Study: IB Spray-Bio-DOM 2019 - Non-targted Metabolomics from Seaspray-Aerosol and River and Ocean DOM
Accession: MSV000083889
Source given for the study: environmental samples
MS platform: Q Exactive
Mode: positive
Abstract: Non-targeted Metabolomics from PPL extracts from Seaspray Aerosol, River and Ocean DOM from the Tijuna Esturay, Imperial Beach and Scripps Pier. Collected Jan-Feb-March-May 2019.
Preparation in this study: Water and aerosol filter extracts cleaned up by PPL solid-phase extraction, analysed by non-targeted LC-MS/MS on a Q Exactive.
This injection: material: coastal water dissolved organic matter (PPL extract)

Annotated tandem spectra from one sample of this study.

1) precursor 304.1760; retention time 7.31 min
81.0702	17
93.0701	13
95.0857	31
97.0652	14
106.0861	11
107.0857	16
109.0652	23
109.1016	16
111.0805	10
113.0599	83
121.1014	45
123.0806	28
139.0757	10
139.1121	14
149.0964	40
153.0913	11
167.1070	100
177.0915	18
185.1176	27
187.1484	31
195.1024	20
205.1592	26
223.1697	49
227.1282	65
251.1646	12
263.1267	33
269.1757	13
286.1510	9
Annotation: C14H26NO6+; most likely C14H22O6 as [M+NH4]+. No structure assigned. Estimated probability 0.97.
Peak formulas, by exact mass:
227.1282 C12H19O4+ (loss of C2H7NO2)
195.1024 C11H15O3+ (loss of C3H11NO3)
185.1176 C10H17O3+ (loss of C4H9NO3)
177.0915 C11H13O2+ (loss of C3H13NO4)
167.1070 C10H15O2+ (loss of C4H11NO4)
153.0913 C9H13O2+ (loss of C5H13NO4)
149.0964 C10H13O+ (loss of C4H13NO5)
139.1121 C9H15O+ (loss of C5H11NO5)
139.0757 C8H11O2+ (loss of C6H15NO4)
113.0599 C6H9O2+ (loss of C8H17NO4)
111.0805 C7H11O+ (loss of C7H15NO5)
109.1016 C8H13+ (loss of C6H13NO6)
109.0652 C7H9O+ (loss of C7H17NO5)
107.0857 C8H11+ (loss of C6H15NO6)
97.0652 C6H9O+
95.0857 C7H11+
93.0701 C7H9+
81.0702 C6H9+

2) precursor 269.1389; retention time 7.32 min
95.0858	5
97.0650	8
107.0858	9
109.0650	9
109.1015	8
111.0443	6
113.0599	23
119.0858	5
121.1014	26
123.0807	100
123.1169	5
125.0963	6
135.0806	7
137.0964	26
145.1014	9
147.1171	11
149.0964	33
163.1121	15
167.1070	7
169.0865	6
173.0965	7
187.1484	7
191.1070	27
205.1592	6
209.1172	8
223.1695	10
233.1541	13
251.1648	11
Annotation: Ion formula C14H21O5+; adduct and structure open. Estimated probability 0.97.
Peak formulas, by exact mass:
209.1172 C12H17O3+ (loss of C2H4O2)
191.1070 C12H15O2+ (loss of C2H6O3)
173.0965 C12H13O+ (loss of C2H8O4)
169.0865 C9H13O3+ (loss of C5H8O2)
167.1070 C10H15O2+ (loss of C4H6O3)
163.1121 C11H15O+ (loss of C3H6O4)
149.0964 C10H13O+ (loss of C4H8O4)
147.1171 C11H15+ (loss of C3H6O5)
145.1014 C11H13+ (loss of C3H8O5)
137.0964 C9H13O+ (loss of C5H8O4)
135.0806 C9H11O+ (loss of C5H10O4)
125.0963 C8H13O+ (loss of C6H8O4)
123.1169 C9H15+ (loss of C5H6O5)
119.0858 C9H11+ (loss of C5H10O5)
113.0599 C6H9O2+ (loss of C8H12O3)
111.0443 C6H7O2+ (loss of C8H14O3)
109.1015 C8H13+ (loss of C6H8O5)
109.0650 C7H9O+ (loss of C7H12O4)
107.0858 C8H11+ (loss of C6H10O5)
97.0650 C6H9O+ (loss of C8H12O4)
95.0858 C7H11+ (loss of C7H10O5)

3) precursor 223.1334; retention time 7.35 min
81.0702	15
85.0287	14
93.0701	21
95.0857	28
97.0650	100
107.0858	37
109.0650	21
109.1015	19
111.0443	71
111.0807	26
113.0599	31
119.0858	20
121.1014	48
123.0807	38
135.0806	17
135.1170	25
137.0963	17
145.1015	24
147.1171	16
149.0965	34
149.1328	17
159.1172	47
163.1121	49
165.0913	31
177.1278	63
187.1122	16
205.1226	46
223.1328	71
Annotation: Ion formula C13H19O3+; adduct and structure open. Estimated probability 1.00.
Peak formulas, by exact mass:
223.1328 precursor
205.1226 C13H17O2+ (loss of H2O)
187.1122 C13H15O+ (loss of 2 H2O)
177.1278 C12H17O+ (loss of CH2O2)
165.0913 C10H13O2+ (loss of C3H6O)
163.1121 C11H15O+ (loss of C2H4O2)
159.1172 C12H15+ (loss of CH2O2 + H2O)
149.1328 C11H17+ (loss of C2H2O3)
149.0965 C10H13O+ (loss of C3H6O2)
147.1171 C11H15+ (loss of C2H4O3)
145.1015 C11H13+ (loss of C2H6O3)
137.0963 C9H13O+ (loss of C4H6O2)
135.1170 C10H15+ (loss of C3H4O3)
135.0806 C9H11O+ (loss of C4H8O2)
119.0858 C9H11+ (loss of C4H8O3)
113.0599 C6H9O2+ (loss of C7H10O)
111.0807 C7H11O+ (loss of C6H8O2)
111.0443 C6H7O2+ (loss of C7H12O)
109.1015 C8H13+ (loss of C5H6O3)
109.0650 C7H9O+ (loss of C6H10O2)
107.0858 C8H11+ (loss of C5H8O3)
97.0650 C6H9O+ (loss of C7H10O2)
95.0857 C7H11+ (loss of C6H8O3)
93.0701 C7H9+ (loss of C6H10O3)
85.0287 C4H5O2+ (loss of C9H14O)
81.0702 C6H9+ (loss of C7H10O3)

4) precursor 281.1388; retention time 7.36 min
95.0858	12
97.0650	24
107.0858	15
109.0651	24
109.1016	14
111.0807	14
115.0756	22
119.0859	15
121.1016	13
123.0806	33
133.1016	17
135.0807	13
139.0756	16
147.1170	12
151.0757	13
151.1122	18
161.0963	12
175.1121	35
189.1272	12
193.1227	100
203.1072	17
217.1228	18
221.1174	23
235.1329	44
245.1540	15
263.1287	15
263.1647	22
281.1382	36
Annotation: C15H21O5+; most likely C15H20O5 as [M+H]+. No structure assigned. Estimated probability 0.73.
Structure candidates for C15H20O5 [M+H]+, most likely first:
Phaseic acid, CC(C=CC1(O)C2(C)COC1(C)CC(=O)C2)=CC(=O)O 10%
not listed 90%
Peak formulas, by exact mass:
281.1382 precursor
263.1287 C15H19O4+ (loss of H2O)
235.1329 C14H19O3+ (loss of CH2O2)
221.1174 C13H17O3+ (loss of C2H4O2)
217.1228 C14H17O2+ (loss of CH2O2 + H2O)
203.1072 C13H15O2+ (loss of C2H6O3)
193.1227 C12H17O2+ (loss of C3H4O3)
189.1272 C13H17O+ (loss of C2H4O4)
175.1121 C12H15O+ (loss of C3H6O4)
161.0963 C11H13O+ (loss of C4H8O4)
151.1122 C10H15O+ (loss of C5H6O4)
151.0757 C9H11O2+ (loss of C6H10O3)
147.1170 C11H15+ (loss of C4H6O5)
139.0756 C8H11O2+ (loss of C7H10O3)
135.0807 C9H11O+ (loss of C6H10O4)
133.1016 C10H13+ (loss of C5H8O5)
119.0859 C9H11+ (loss of C6H10O5)
115.0756 C6H11O2+ (loss of C9H10O3)
111.0807 C7H11O+ (loss of C8H10O4)
109.1016 C8H13+ (loss of C7H8O5)
109.0651 C7H9O+ (loss of C8H12O4)
107.0858 C8H11+ (loss of C7H10O5)
97.0650 C6H9O+ (loss of C9H12O4)
95.0858 C7H11+ (loss of C8H10O5)

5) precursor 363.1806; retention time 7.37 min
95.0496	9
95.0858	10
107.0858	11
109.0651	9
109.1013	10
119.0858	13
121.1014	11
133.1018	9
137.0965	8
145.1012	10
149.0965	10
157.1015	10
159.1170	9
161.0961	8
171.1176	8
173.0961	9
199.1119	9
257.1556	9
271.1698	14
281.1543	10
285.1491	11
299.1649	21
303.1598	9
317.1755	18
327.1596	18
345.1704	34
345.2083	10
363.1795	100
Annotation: C20H27O6+; most likely C20H26O6 as [M+H]+. No structure assigned. Estimated probability 0.90.
Peak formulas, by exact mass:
363.1795 precursor
345.1704 C20H25O5+ (loss of H2O)
327.1596 C20H23O4+ (loss of 2 H2O)
317.1755 C19H25O4+ (loss of CH2O2)
303.1598 C18H23O4+ (loss of C2H4O2)
299.1649 C19H23O3+ (loss of CH2O2 + H2O)
285.1491 C18H21O3+ (loss of C2H6O3)
281.1543 C19H21O2+ (loss of CH6O4)
271.1698 C18H23O2+ (loss of C2H4O4)
199.1119 C14H15O+ (loss of C6H12O5)
173.0961 C12H13O+ (loss of C8H14O5)
171.1176 C13H15+ (loss of C7H12O6)
161.0961 C11H13O+
159.1170 C12H15+
157.1015 C12H13+
149.0965 C10H13O+
145.1012 C11H13+
137.0965 C9H13O+
133.1018 C10H13+
119.0858 C9H11+
109.1013 C8H13+
109.0651 C7H9O+
107.0858 C8H11+
95.0858 C7H11+
95.0496 C6H7O+

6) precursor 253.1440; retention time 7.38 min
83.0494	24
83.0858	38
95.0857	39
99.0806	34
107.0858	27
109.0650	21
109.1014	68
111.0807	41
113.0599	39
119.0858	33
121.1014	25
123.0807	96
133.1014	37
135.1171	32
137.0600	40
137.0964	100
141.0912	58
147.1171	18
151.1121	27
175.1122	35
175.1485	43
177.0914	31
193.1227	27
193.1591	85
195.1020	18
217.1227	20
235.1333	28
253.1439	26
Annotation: C14H21O4+; most likely C14H20O4 as [M+H]+. No structure assigned. Estimated probability 0.74.
Peak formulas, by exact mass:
253.1439 precursor
235.1333 C14H19O3+ (loss of H2O)
217.1227 C14H17O2+ (loss of 2 H2O)
195.1020 C11H15O3+ (loss of C3H6O)
193.1227 C12H17O2+ (loss of C2H4O2)
177.0914 C11H13O2+ (loss of C3H8O2)
175.1485 C13H19+ (loss of CH2O4)
175.1122 C12H15O+ (loss of C2H6O3)
151.1121 C10H15O+ (loss of C4H6O3)
147.1171 C11H15+ (loss of C3H6O4)
141.0912 C8H13O2+ (loss of C6H8O2)
137.0964 C9H13O+ (loss of C5H8O3)
137.0600 C8H9O2+ (loss of C6H12O2)
135.1171 C10H15+ (loss of C4H6O4)
133.1014 C10H13+ (loss of C4H8O4)
119.0858 C9H11+ (loss of C5H10O4)
113.0599 C6H9O2+ (loss of C8H12O2)
111.0807 C7H11O+ (loss of C7H10O3)
109.1014 C8H13+ (loss of C6H8O4)
109.0650 C7H9O+ (loss of C7H12O3)
107.0858 C8H11+ (loss of C6H10O4)
99.0806 C6H11O+ (loss of C8H10O3)
95.0857 C7H11+ (loss of C7H10O4)
83.0858 C6H11+ (loss of C8H10O4)
83.0494 C5H7O+ (loss of C9H14O3)

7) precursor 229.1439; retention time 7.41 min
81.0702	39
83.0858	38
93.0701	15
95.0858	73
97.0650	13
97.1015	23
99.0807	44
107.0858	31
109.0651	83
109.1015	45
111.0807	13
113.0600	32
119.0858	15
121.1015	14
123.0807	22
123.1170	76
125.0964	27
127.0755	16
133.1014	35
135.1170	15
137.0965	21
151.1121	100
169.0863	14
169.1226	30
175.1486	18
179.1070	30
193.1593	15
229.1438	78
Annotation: Ion formula C12H21O4+; adduct and structure open. Estimated probability 1.00.
Peak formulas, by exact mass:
229.1438 precursor
179.1070 C11H15O2+ (loss of CH6O2)
169.1226 C10H17O2+ (loss of C2H4O2)
169.0863 C9H13O3+ (loss of C3H8O)
151.1121 C10H15O+ (loss of C2H6O3)
137.0965 C9H13O+ (loss of C3H8O3)
135.1170 C10H15+ (loss of C2H6O4)
133.1014 C10H13+ (loss of C2H8O4)
127.0755 C7H11O2+ (loss of C5H10O2)
125.0964 C8H13O+ (loss of C4H8O3)
123.1170 C9H15+ (loss of C3H6O4)
119.0858 C9H11+ (loss of C3H10O4)
113.0600 C6H9O2+ (loss of C6H12O2)
111.0807 C7H11O+ (loss of C5H10O3)
109.1015 C8H13+ (loss of C4H8O4)
109.0651 C7H9O+ (loss of C5H12O3)
107.0858 C8H11+ (loss of C4H10O4)
99.0807 C6H11O+ (loss of C6H10O3)
97.1015 C7H13+ (loss of C5H8O4)
97.0650 C6H9O+ (loss of C6H12O3)
95.0858 C7H11+ (loss of C5H10O4)
93.0701 C7H9+ (loss of C5H12O4)
83.0858 C6H11+ (loss of C6H10O4)
81.0702 C6H9+ (loss of C6H12O4)

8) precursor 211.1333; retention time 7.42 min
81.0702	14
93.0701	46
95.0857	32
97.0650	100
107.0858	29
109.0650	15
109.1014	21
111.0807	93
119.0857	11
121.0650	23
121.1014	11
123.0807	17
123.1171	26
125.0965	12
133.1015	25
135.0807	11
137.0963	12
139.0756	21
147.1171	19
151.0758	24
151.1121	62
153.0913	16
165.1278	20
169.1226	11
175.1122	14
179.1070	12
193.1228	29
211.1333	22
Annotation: Ion formula C12H19O3+; adduct and structure open. Estimated probability 0.99.
Peak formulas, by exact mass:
211.1333 precursor
193.1228 C12H17O2+ (loss of H2O)
179.1070 C11H15O2+ (loss of CH4O)
175.1122 C12H15O+ (loss of 2 H2O)
169.1226 C10H17O2+ (loss of C2H2O)
165.1278 C11H17O+ (loss of CH2O2)
153.0913 C9H13O2+ (loss of C3H6O)
151.1121 C10H15O+ (loss of C2H4O2)
151.0758 C9H11O2+ (loss of C3H8O)
147.1171 C11H15+ (loss of CH2O2 + H2O)
139.0756 C8H11O2+ (loss of C4H8O)
137.0963 C9H13O+ (loss of C3H6O2)
135.0807 C9H11O+ (loss of C3H8O2)
133.1015 C10H13+ (loss of C2H6O3)
125.0965 C8H13O+ (loss of C4H6O2)
123.1171 C9H15+ (loss of C3H4O3)
121.0650 C8H9O+ (loss of C4H10O2)
119.0857 C9H11+ (loss of C3H8O3)
111.0807 C7H11O+ (loss of C5H8O2)
109.1014 C8H13+ (loss of C4H6O3)
109.0650 C7H9O+ (loss of C5H10O2)
107.0858 C8H11+ (loss of C4H8O3)
97.0650 C6H9O+ (loss of C6H10O2)
95.0857 C7H11+ (loss of C5H8O3)
93.0701 C7H9+ (loss of C5H10O3)
81.0702 C6H9+ (loss of C6H10O3)
